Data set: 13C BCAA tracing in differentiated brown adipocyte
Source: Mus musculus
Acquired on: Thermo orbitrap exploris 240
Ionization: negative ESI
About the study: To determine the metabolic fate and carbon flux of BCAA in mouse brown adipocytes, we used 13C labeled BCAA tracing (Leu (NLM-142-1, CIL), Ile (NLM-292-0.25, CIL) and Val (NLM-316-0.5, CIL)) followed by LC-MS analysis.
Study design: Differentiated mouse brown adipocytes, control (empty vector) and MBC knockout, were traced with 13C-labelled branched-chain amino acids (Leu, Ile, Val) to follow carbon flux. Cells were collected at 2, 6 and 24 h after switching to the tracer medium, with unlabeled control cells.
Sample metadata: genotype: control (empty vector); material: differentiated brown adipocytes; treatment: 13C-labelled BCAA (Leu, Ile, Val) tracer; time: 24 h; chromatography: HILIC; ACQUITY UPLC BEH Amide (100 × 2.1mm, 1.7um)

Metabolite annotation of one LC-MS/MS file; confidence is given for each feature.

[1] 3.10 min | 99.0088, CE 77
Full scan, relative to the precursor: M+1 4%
41.0033 (290, C2HO- loss of C2H2O2), 41.9985 (49), 43.0189 (69, C2H3O- loss of C2O2), 55.0190 (41, C3H3O- loss of CO2), 59.0139 (297), 68.9983 (40, C3HO2- loss of CH2O), 71.0139 (832, C3H3O2- loss of CO), 99.0088 (999, precursor)
Annotation: Composition C4H3O3-; not identified further.

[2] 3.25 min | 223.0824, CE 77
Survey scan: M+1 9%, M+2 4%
59.0138 (999, C2H3O2-), 61.9883 (92), 70.9460 (88), 79.9573 (164), 80.9652 (87), 93.9731 (46), 97.0659 (59, C6H9O-), 101.0246 (64, C4H5O3-), 137.9867 (504), 163.0612 (269, C6H11O5- loss of C2H4O2)
Annotation: Composition C8H15O7-; not identified further. Likely class: Organooxygen compounds.

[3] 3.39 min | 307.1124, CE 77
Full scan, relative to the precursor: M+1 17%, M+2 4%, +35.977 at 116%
61.9884 (95), 82.0173 (84), 83.0251 (65, C3H3N2O-), 91.0553 (92, C7H7-), 98.0248 (532, C4H4NO2-), 115.0514 (120, C4H7N2O2-), 134.0612 (113, C8H8NO-), 137.0722 (144, C7H9N2O-), 229.1347 (999, C14H17N2O- loss of CH2O2S), 233.0932 (192, C12H13N2O3- loss of C3H6S)
Annotation: Composition C15H19N2O3S-; not identified further. Likely class: Carboxylic acids and derivatives.

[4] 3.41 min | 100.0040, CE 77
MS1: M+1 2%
41.9985 (961, CNO- loss of C2H2O2), 42.9997 (48), 56.0142 (181, C2H2NO- loss of CO2), 61.9885 (89), 65.0965 (29), 72.9933 (89, C2HO3- loss of HCN), 100.0041 (999, precursor)
Annotation: Composition C3H2NO3-; not identified further.

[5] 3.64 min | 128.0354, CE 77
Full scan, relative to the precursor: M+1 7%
41.9985 (42, CNO- loss of C4H6O2), 45.9935 (12), 52.0193 (10, C3H2N- loss of C2H4O3), 57.0345 (20, C3H5O- loss of C2HNO2), 59.0139 (9, C2H3O2- loss of C3H3NO), 72.9432 (19), 82.0300 (13, C4H4NO- loss of CH2O2), 84.0455 (34, C4H6NO- loss of CO2), 85.0044 (8), 128.0355 (999, precursor)
Annotation: Composition C5H6NO3-; not identified further.

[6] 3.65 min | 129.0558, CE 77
45.9597 (58), 45.9934 (158), 57.0346 (463, C3H5O- loss of C3H4O2), 59.0139 (995, C2H3O2- loss of C4H6O), 60.0091 (147), 85.0296 (304, C4H5O2- loss of C2H4O), 86.0247 (61), 101.0244 (140, C4H5O3- loss of C2H4), 129.0559 (999, precursor)
Annotation: C6H9O3-; most likely C6H10O3 as [M-H]-. No structure assigned.
Chance of each structure for C6H10O3 [M-H]-: 4-Acetylbutyric acid, CC(=O)CCCC(=O)O (0.42); 6-hydroxyhexane-2,4-dione, CC(=O)CC(=O)CCO (0.06); 3-Oxobutyl acetate, CC(=O)CCOC(C)=O (0.04); none of these (0.48)

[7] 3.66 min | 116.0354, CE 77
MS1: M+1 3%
41.9985 (490, CNO- loss of C3H6O2), 59.0139 (284, C2H3O2- loss of C2H3NO), 71.0141 (104, C3H3O2- loss of CH3NO), 72.0173 (592), 72.0455 (592, C3H6NO- loss of CO2), 73.0296 (496, C3H5O2- loss of HNCO), 74.0248 (999, C2H4NO2- loss of C2H2O), 98.0248 (875, C4H4NO2- loss of H2O), 99.0089 (101, C4H3O3- loss of NH3), 116.0354 (977, precursor)
Annotation: Composition C4H6NO3-; not identified further.

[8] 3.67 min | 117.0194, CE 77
41.0033 (46, C2HO- loss of C2H4O3), 59.0138 (999, C2H3O2- loss of C2H2O2), 73.0295 (84, C3H5O2- loss of CO2), 117.0194 (36, precursor)
Annotation: Composition C4H5O4-; not identified further.

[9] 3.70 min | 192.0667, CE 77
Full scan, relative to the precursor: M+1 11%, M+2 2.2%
74.0247 (999, C2H4NO2- glycinate)
Annotation: Phenylacetylglycine, O=C(O)CNC(=O)Cc1ccccc1; C10H11NO3, [M-H]-. No standard was run.
Chance of each structure for C10H11NO3 [M-H]-: Phenylacetylglycine, O=C(O)CNC(=O)Cc1ccccc1 (0.93); none of these (0.07)

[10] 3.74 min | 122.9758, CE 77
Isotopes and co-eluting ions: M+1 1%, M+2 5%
61.0206 (177), 79.9574 (999), 94.9809 (451, CH3O3S- loss of CO), 122.9759 (999, precursor)
Annotation: C2H3O4S-; most likely C2H4O4S as [M-H]-. No structure assigned. Likely class: Organic sulfonic acids and derivatives.
Chance of each structure for C2H4O4S [M-H]-: Sulfoacetaldehyde, O=CCS(=O)(=O)O (0.48); oxirane-2-sulfonic acid, O=S(=O)(O)C1CO1 (0.04); none of these (0.48)

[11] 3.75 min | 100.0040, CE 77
41.9985 (851, CNO- loss of C2H2O2), 42.9997 (634), 56.0143 (199, C2H2NO- loss of CO2), 61.9884 (132), 72.9932 (505, C2HO3- loss of HCN), 73.8852 (58), 100.0041 (999, precursor)
Annotation: Composition C3H2NO3-; not identified further.

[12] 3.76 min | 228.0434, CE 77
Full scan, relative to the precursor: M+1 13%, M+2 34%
57.9929 (37), 61.9884 (63), 74.0248 (999, C2H4NO2- glycinate), 79.9508 (31), 79.9574 (49), 97.0410 (46), 99.9216 (32), 153.9142 (34), 192.0665 (288, C10H10NO3- loss of HCl)
Annotation: Phenylacetylglycine, O=C(O)CNC(=O)Cc1ccccc1; C10H11NO3, [M+Cl]-. No standard was run. Likely class: Carboxylic acids and derivatives.
Chance of each structure for C10H11NO3 [M+Cl]-: Phenylacetylglycine, O=C(O)CNC(=O)Cc1ccccc1 (0.95); none of these (0.05)

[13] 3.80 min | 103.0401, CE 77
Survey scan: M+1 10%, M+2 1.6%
57.0346 (614, C3H5O- loss of CH2O2), 59.0139 (58, C2H3O2- loss of C2H4O), 103.0402 (999, precursor)
Annotation: Composition C4H7O3-; not identified further.

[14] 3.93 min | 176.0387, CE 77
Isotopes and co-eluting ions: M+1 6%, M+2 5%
46.9961 (999, CH3S-), 84.0455 (135, C4H6NO- loss of C2H4O2S), 98.0248 (395, C4H4NO2- loss of C2H6OS), 98.0615 (37), 128.0354 (242, C5H6NO3- loss of CH4S), 176.0386 (189, precursor)
Annotation: [M-H]- of N-formyl-l-methionine (C6H11NO3S); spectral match. CSCCC(N=CO)C(=O)O. (Carboxylic acids and derivatives)

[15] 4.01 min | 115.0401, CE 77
41.0033 (142, C2HO- loss of C3H6O2), 43.0189 (101, C2H3O- loss of C3H4O2), 44.9982 (98, CHO2- loss of C4H6O), 71.0139 (999, C3H3O2- loss of C2H4O), 72.0172 (32), 87.0088 (40, C3H3O3- loss of C2H4)
Annotation: Composition C5H7O3-; not identified further.

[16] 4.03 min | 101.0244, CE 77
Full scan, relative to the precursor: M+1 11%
55.0191 (41, C3H3O- loss of CH2O2), 57.0346 (522, C3H5O- loss of CO2), 71.0139 (18), 73.0295 (32, C3H5O2- loss of CO), 83.0139 (31, C4H3O2- loss of H2O), 101.0245 (999, precursor)
Annotation: Composition C4H5O3-; not identified further.

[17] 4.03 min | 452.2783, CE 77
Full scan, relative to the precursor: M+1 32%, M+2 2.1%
78.9591 (296, O3P-), 140.0120 (51, C2H7NO4P-), 196.0381 (119, C5H11NO5P-), 255.2338 (999, C16H31O2-), 452.2780 (55, precursor)
Annotation: lysophosphatidylethanolamine; LPE 16:0; C21H44NO7P; [M-H]-.

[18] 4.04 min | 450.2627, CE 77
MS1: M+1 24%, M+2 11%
78.9591 (224, O3P-), 140.0119 (45, C2H7NO4P-), 196.0380 (108, C5H11NO5P-), 253.2174 (999, C16H29O2-), 450.2624 (38, precursor)
Annotation: Fragments are those of a lysophosphatidylethanolamine. Mass fits LPE 16:1, C21H42NO7P, as [M-H]-.

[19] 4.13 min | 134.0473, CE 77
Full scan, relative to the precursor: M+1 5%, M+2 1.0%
65.0145 (25, C3HN2- loss of C2H3N3), 68.0255 (5), 92.0255 (27, C4H2N3- loss of CH2N2), 107.0364 (110, C4H3N4- loss of HCN), 134.0473 (999, precursor)
Annotation: Adenine, Nc1nc[nH]c2ncnc1-2; C5H5N5, [M-H]-. No standard was run.
Chance of each structure for C5H5N5 [M-H]-: Adenine, Nc1nc[nH]c2ncnc1-2 (0.95); none of these (0.05)

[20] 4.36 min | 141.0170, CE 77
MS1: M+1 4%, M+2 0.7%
59.0138 (999, C2H3O2- loss of C2H3NaO2)
Annotation: C4H6NaO4-; most likely C4H8O4 as [M+Na-2H]-. No structure assigned. Another ion of the same compound would help confirm this.
